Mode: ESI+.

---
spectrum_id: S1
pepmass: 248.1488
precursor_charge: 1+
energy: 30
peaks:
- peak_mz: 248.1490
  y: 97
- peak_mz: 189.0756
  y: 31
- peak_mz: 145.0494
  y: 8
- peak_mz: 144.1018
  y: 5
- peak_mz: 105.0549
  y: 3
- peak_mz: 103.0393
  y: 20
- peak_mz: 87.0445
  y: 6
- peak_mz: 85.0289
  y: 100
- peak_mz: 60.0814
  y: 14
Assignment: [M+H]+ of CAR 4:0;O, C11H21NO5; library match, given at the level the spectrum supports. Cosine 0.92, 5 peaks. Retention time: 615 s.
Annotated peaks: 60.0814 C3H10N+; 85.0289 C4H5O2+; 103.0393 C4H7O3+; 144.1018 C7H14NO2+; 189.0756 C8H13O5+ (loss of C3H9N); 248.1490 precursor

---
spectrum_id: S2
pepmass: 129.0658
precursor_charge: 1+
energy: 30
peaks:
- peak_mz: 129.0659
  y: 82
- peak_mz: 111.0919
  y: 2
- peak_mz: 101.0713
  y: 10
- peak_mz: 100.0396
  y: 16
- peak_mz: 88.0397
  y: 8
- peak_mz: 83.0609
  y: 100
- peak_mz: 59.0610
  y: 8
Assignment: Likely formula C5H8N2O2 ([M+H]+, ion C5H9N2O2+). Confidence 0.85. Retention time: 617 s.
Annotated peaks: 59.0610 C2H7N2+ (loss of C3H2O2); 83.0609 C4H7N2+ (loss of CH2O2); 88.0397 C3H6NO2+ (loss of C2H3N); 100.0396 C4H6NO2+ (loss of CH3N); 101.0713 C4H9N2O+ (loss of CO); 129.0659 precursor
Chance of each structure for C5H8N2O2 [M+H]+: 0.10 1,2,5,6-tetrahydropyrimidine-6-carboxylic acid, O=C(O)C1CC=NCN1; 0.08 1,2,3,6-tetrahydropyrazine-2-carboxylic acid, O=C(O)C1CN=CCN1; 0.82 none of these

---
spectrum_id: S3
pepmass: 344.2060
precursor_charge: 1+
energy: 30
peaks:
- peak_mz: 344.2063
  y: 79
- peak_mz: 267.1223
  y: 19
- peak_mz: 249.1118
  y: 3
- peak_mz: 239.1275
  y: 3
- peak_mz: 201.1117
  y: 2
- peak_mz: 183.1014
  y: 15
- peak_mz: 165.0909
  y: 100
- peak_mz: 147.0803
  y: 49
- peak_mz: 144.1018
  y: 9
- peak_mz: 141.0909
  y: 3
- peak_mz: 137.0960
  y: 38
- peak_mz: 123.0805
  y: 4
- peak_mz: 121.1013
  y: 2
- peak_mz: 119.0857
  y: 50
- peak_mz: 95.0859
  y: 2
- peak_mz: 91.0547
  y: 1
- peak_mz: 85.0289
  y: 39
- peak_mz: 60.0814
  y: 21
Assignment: Likely formula C17H29NO6 ([M+H]+, ion C17H30NO6+). Confidence 0.97. Retention time: 618 s.
Annotated peaks: 60.0814 C3H10N+; 85.0289 C4H5O2+; 119.0857 C9H11+; 137.0960 C9H13O+; 144.1018 C7H14NO2+; 147.0803 C10H11O+; 165.0909 C10H13O2+; 183.1014 C10H15O3+; 267.1223 C14H19O5+ (loss of C3H11NO); 344.2063 precursor

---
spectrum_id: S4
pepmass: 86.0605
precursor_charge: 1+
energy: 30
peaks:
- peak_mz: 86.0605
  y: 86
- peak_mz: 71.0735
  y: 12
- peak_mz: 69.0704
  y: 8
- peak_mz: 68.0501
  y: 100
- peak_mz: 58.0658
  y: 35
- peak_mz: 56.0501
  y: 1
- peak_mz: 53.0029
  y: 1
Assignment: Composition C4H8NO+; not identified further. Confidence 0.92. Retention time: 619 s.
Annotated peaks: 58.0658 C3H8N+ (loss of CO); 68.0501 C4H6N+ (loss of H2O); 86.0605 precursor
Chance of each structure for C4H7NO [M+H]+: 0.14 2-Pyrrolidinone, OC1=NCCC1; 0.12 2-iminobutanal, CCC(=N)C=O; 0.04 1-(aziridin-2-yl)ethanone, CC(=O)C1CN1; 0.70 none of these

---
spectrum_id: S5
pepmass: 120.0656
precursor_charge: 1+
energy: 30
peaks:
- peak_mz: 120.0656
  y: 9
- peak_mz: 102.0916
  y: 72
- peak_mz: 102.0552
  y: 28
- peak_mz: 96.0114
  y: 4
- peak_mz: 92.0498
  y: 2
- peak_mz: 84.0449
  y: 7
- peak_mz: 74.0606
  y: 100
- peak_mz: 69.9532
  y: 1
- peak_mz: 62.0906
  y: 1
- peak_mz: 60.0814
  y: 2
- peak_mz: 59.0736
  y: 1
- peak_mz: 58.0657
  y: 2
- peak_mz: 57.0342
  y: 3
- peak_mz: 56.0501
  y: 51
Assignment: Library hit: threonine; C4H9NO3; [M+H]+; CC(O)C(N)C(=O)O. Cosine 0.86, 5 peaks. Retention time: 620 s.
Annotated peaks: 56.0501 C3H6N+ (loss of CH2O2 + H2O); 57.0342 C3H5O+ (loss of CH5NO2); 58.0657 C3H8N+ (loss of CH2O3); 74.0606 C3H8NO+ (loss of CH2O2); 84.0449 C4H6NO+ (loss of 2 H2O); 102.0552 C4H8NO2+ (loss of H2O); 120.0656 precursor

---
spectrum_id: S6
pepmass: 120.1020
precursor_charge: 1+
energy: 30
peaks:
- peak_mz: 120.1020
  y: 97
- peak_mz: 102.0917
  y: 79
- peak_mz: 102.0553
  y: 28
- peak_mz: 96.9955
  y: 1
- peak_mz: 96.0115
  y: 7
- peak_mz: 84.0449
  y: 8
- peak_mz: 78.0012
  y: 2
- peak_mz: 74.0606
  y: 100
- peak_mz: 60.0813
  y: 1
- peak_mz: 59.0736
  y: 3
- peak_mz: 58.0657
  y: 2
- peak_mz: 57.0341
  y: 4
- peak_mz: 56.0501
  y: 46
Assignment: Composition C5H14NO2+; not identified further. Confidence 0.99. Retention time: 621 s.
Annotated peaks: 56.0501 C3H6N+ (loss of C2H8O2); 74.0606 C3H8NO+ (loss of C2H6O); 102.0917 C5H12NO+ (loss of H2O); 120.1020 precursor

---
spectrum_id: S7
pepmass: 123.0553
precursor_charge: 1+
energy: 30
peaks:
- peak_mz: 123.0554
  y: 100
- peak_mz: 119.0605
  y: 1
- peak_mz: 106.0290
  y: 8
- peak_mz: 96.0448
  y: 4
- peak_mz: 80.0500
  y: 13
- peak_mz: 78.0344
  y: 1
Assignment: Composition C6H7N2O+; not identified further. Likely class: Pyridines and derivatives. Confidence 1.00. Retention time: 622 s.
Annotated peaks: 78.0344 C5H4N+ (loss of CH3NO); 80.0500 C5H6N+ (loss of HNCO); 96.0448 C5H6NO+ (loss of HCN); 106.0290 C6H4NO+ (loss of NH3); 123.0554 precursor

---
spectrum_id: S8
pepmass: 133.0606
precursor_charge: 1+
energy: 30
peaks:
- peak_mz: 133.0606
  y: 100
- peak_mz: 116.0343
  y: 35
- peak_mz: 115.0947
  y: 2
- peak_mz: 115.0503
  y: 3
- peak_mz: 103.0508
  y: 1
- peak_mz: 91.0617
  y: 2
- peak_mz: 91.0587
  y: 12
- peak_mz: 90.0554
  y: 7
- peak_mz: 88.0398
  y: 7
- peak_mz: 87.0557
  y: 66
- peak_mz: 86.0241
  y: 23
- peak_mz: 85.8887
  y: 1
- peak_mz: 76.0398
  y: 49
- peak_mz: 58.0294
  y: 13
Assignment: Likely formula C4H8N2O3 ([M+H]+, ion C4H9N2O3+). Confidence 1.00. Retention time: 623 s.
Annotated peaks: 58.0294 C2H4NO+ (loss of C2H5NO2); 76.0398 C2H6NO2+ (loss of C2H3NO); 86.0241 C3H4NO2+ (loss of CH5NO); 87.0557 C3H7N2O+ (loss of CH2O2); 88.0398 C3H6NO2+ (loss of CH3NO); 90.0554 C3H8NO2+ (loss of HNCO); 115.0503 C4H7N2O2+ (loss of H2O); 116.0343 C4H6NO3+ (loss of NH3); 133.0606 precursor
Chance of each structure for C4H8N2O3 [M+H]+: 0.30 Glycyl-glycine, NCC(=O)NCC(=O)O; 0.12 2-(2-aminooxyethenylamino)acetic acid, NOC=CNCC(=O)O; 0.58 none of these

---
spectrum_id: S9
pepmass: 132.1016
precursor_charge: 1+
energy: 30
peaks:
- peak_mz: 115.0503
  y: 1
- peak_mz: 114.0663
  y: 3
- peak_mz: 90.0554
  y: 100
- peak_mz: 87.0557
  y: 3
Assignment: Likely formula C6H13NO2 ([M+H]+, ion C6H14NO2+). Confidence 0.97. Retention time: 626 s.
Annotated peaks: 90.0554 C3H8NO2+ (loss of C3H6)
Chance of each structure for C6H13NO2 [M+H]+: 0.05 2-(propan-2-ylamino)propanoic acid, CC(C)NC(C)C(=O)O; 0.05 Leucine, CC(C)CC(N)C(=O)O; 0.90 none of these

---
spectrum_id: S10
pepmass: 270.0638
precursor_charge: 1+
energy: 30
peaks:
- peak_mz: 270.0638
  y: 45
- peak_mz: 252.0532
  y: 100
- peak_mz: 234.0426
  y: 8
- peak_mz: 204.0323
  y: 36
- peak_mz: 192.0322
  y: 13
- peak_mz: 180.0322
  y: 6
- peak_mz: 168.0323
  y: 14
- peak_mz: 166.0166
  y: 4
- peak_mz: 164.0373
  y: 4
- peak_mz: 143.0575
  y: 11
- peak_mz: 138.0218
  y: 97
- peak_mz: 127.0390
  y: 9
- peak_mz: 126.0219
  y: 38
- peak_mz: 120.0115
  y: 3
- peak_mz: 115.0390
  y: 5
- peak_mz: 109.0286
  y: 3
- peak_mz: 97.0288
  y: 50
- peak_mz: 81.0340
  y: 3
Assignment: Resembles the [M+H]+ spectrum of a known compound (O=C(O)C(O)C(O)C(O)C(O)CNCCS(=O)(=O)O, m/z 304.0697); the precursor differs by -H2O2. 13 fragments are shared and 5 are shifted. Likely C8H15NO7S, observed as [M+H]+. The scaffold is a hypothesis. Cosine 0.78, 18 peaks. Retention time: 626 s.
Annotated peaks: 81.0340 C5H5O+; 97.0288 C5H5O2+; 115.0390 C5H7O3+; 120.0115 C3H6NO2S+; 126.0219 C2H8NO3S+; 138.0218 C3H8NO3S+; 164.0373 C5H10NO3S+; 168.0323 C4H10NO4S+; 180.0322 C5H10NO4S+ (loss of C3H6O3); 192.0322 C6H10NO4S+ (loss of C2H6O3); 204.0323 C7H10NO4S+ (loss of CH6O3); 234.0426 C8H12NO5S+ (loss of 2 H2O); 252.0532 C8H14NO6S+ (loss of H2O); 270.0638 precursor

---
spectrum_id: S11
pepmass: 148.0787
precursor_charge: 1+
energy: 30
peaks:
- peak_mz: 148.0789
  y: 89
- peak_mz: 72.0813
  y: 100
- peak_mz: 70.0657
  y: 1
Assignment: Composition C6H14NOS+; not identified further. Confidence 0.99. Retention time: 627 s.
Annotated peaks: 72.0813 C4H10N+ (loss of C2H4OS); 148.0789 precursor

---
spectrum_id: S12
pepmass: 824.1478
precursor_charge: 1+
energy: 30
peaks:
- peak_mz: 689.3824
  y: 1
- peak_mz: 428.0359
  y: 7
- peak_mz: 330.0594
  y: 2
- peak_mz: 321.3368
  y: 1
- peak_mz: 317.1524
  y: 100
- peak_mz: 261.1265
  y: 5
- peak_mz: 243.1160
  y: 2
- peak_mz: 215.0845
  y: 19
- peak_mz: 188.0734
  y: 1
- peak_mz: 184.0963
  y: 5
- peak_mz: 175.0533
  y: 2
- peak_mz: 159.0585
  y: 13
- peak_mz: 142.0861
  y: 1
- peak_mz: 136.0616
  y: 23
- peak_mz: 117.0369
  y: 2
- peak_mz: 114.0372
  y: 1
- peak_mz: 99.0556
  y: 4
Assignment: Propionyl-CoA, C24H40N7O17P3S, [M+H]+, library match (level 2). SMILES CCC(=O)SCCNC(=O)CCNC(=O)C(O)C(C)(C)COP(=O)(O)OP(=O)(O)OCC1OC(n2cnc3c(N)ncnc32)C(O)C1OP(=O)(O)O. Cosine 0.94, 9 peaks. Retention time: 627 s.
Annotated peaks: 99.0556 C4H7N2O+; 136.0616 C5H6N5+ protonated adenine; 159.0585 C6H11N2OS+

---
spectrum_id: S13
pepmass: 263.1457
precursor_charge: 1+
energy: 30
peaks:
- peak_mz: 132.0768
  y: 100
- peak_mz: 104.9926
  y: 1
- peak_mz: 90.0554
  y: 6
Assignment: Composition C8H19N6O4+; not identified further. Confidence 1.00. Retention time: 628 s.
Annotated peaks: 90.0554 C3H8NO2+; 132.0768 C4H10N3O2+

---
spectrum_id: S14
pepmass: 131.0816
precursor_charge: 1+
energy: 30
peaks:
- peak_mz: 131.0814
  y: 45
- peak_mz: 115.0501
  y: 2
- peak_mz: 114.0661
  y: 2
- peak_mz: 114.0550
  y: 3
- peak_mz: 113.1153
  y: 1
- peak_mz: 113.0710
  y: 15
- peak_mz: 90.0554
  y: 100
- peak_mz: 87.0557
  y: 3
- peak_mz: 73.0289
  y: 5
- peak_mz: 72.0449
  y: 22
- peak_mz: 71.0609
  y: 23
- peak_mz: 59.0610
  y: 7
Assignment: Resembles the [M+H]+ spectrum of 3-Guanidinopropionic acid (N=C(N)NCCC(=O)O, m/z 132.0768); the precursor differs by +CH -N. (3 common, 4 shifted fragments) That gives C5H10N2O2 ([M+H]+). Treat the relationship as a lead only. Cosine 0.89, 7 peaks. Retention time: 631 s.
Annotated peaks: 59.0610 C2H7N2+ (loss of C3H4O2); 71.0609 C3H7N2+ (loss of C2H4O2); 72.0449 C3H6NO+ (loss of C2H5NO); 73.0289 C3H5O2+ (loss of C2H6N2); 90.0554 C3H8NO2+ (loss of C2H3N); 113.0710 C5H9N2O+ (loss of H2O); 114.0550 C5H8NO2+ (loss of NH3); 115.0501 C4H7N2O2+ (loss of CH4); 131.0814 precursor

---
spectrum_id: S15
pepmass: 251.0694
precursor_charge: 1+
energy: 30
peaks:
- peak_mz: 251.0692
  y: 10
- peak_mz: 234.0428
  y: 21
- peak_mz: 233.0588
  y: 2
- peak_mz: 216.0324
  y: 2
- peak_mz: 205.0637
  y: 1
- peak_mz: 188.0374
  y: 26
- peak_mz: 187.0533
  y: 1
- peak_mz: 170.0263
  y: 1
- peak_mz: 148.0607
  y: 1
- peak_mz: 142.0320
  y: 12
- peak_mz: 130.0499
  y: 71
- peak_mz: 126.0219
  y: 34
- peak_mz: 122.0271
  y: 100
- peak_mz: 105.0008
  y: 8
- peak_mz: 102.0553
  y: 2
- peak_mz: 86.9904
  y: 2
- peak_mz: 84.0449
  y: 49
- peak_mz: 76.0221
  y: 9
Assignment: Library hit: gamma-Glutamylcysteine; C8H14N2O5S; [M+H]+; NC(CCC(O)=NC(CS)C(=O)O)C(=O)O. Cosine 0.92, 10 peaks. Retention time: 631 s.
Annotated peaks: 76.0221 C2H6NS+; 84.0449 C4H6NO+; 86.9904 C3H3OS+; 102.0553 C4H8NO2+ (*CCC(N)C(=O)O); 105.0008 C3H5O2S+; 122.0271 C3H8NO2S+; 130.0499 C5H8NO3+; 142.0320 C6H8NOS+; 188.0374 C7H10NO3S+ (loss of CH5NO2); 234.0428 C8H12NO5S+ (loss of NH3); 251.0692 precursor

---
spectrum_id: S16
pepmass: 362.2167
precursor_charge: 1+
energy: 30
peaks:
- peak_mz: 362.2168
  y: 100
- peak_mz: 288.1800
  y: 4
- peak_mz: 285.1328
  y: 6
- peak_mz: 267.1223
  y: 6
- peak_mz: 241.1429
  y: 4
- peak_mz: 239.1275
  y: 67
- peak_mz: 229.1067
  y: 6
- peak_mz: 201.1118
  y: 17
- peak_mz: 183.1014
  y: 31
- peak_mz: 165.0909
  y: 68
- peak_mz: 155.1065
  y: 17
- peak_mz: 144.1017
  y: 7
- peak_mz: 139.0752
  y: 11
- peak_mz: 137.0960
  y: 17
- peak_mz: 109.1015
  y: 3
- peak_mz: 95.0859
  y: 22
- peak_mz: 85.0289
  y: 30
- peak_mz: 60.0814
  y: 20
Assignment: Lipid CAR 10:1;O3 (C17H31NO7, [M+H]+); chains and positions are not fixed. Confidence 0.95. Retention time: 632 s.
Annotated peaks: 60.0814 C3H10N+; 85.0289 C4H5O2+; 95.0859 C7H11+; 109.1015 C8H13+; 137.0960 C9H13O+; 139.0752 C8H11O2+; 144.1017 C7H14NO2+; 155.1065 C9H15O2+; 165.0909 C10H13O2+; 183.1014 C10H15O3+; 201.1118 C10H17O4+; 229.1067 C11H17O5+; 241.1429 C13H21O4+; 267.1223 C14H19O5+ (loss of C3H13NO2); 285.1328 C14H21O6+ (loss of C3H11NO); 288.1800 C14H26NO5+ (loss of C3H6O2); 362.2168 precursor

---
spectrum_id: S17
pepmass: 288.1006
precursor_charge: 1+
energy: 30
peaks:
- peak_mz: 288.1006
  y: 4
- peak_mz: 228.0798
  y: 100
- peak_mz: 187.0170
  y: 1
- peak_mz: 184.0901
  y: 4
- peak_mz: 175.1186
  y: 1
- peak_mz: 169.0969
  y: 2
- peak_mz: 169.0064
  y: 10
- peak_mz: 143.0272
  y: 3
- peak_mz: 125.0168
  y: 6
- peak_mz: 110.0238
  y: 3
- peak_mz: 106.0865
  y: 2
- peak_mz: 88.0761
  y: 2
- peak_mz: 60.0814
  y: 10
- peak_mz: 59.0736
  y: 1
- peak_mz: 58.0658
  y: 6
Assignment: Best ion formula, uncertain: C11H18N3O4S+. Confidence 0.79. Retention time: 634 s.
Annotated peaks: 58.0658 C3H8N+; 60.0814 C3H10N+; 125.0168 C5H5N2S+; 169.0064 C6H5N2O2S+; 228.0798 C9H14N3O2S+ (loss of C2H4O2); 288.1006 precursor

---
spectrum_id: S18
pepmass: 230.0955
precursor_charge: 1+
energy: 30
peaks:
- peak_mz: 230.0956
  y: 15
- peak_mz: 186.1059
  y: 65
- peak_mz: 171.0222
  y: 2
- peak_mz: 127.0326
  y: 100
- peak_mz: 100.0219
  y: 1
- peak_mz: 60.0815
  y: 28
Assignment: Composition C9H16N3O2S+; not identified further. Likely class: Carboxylic acids and derivatives. Confidence 1.00. Retention time: 635 s.
Annotated peaks: 60.0815 C3H10N+; 127.0326 C5H7N2S+; 186.1059 C8H16N3S+ (loss of CO2); 230.0956 precursor

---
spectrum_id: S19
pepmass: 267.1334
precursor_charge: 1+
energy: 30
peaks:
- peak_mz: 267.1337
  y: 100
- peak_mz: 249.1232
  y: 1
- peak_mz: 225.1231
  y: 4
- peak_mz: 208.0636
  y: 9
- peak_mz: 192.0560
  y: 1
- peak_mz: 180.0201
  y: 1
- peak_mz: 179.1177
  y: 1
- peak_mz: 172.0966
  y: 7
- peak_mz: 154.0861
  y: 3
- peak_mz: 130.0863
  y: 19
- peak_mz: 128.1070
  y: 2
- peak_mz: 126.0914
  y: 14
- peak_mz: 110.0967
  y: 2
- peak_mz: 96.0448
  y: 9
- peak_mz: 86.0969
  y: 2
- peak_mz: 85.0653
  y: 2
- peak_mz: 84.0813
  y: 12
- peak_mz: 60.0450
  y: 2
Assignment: Composition C13H19N2O4+; not identified further. Confidence 0.96. Retention time: 635 s.
Annotated peaks: 60.0450 C2H6NO+; 84.0813 C5H10N+; 85.0653 C5H9O+; 86.0969 C5H12N+; 96.0448 C5H6NO+; 110.0967 C7H12N+; 126.0914 C7H12NO+; 128.1070 C7H14NO+; 130.0863 C6H12NO2+; 154.0861 C8H12NO2+; 172.0966 C8H14NO3+ (loss of C5H5NO); 179.1177 C10H15N2O+ (loss of C3H4O3); 225.1231 C11H17N2O3+ (loss of C2H2O); 249.1232 C13H17N2O3+ (loss of H2O); 267.1337 precursor
Chance of each structure for C13H18N2O4 [M+H]+: 0.12 CC(=O)NC(CCCCn1ccc(=O)cc1)C(=O)O (in silico); 0.03 CC(=O)NC(CCCC[n+]1cccc(O)c1)C(=O)[O-] (in silico); 0.85 none of these

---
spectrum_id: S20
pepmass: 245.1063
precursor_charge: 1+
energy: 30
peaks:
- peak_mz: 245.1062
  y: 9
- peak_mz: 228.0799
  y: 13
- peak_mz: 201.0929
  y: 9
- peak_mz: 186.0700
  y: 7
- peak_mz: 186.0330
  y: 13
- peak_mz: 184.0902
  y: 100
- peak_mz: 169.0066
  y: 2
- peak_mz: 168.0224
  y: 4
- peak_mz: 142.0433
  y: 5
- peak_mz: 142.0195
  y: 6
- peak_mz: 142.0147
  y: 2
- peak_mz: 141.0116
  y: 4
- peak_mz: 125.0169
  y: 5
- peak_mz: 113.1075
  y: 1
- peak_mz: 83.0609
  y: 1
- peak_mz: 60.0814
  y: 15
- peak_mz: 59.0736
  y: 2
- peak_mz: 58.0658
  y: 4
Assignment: Composition C9H17N4O2S+; not identified further. Confidence 0.95. Retention time: 635 s.
Annotated peaks: 60.0814 C3H10N+; 125.0169 C5H5N2S+; 142.0433 C5H8N3S+; 184.0902 C8H14N3S+ (loss of CH3NO2); 186.0330 C6H8N3O2S+ (loss of C3H9N); 186.0700 C7H12N3OS+ (loss of C2H5NO); 228.0799 C9H14N3O2S+ (loss of NH3); 245.1062 precursor

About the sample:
Species: Mus musculus
MS platform: Thermo Q Exactive HF-X Orbitrap
Sample: method: HILIC positive mode; extract: acetonitrile/methanol/water 4/4/2; genotype: wild type; material: Liver; treatment: fed (control); chromatography: HILIC; Merck ZIC-HILIC (2.1x100 mm, 3.5 μm)
Data set: Metabolite analysis of hepatic Pptc7-ko mice under fed or fasting conditions
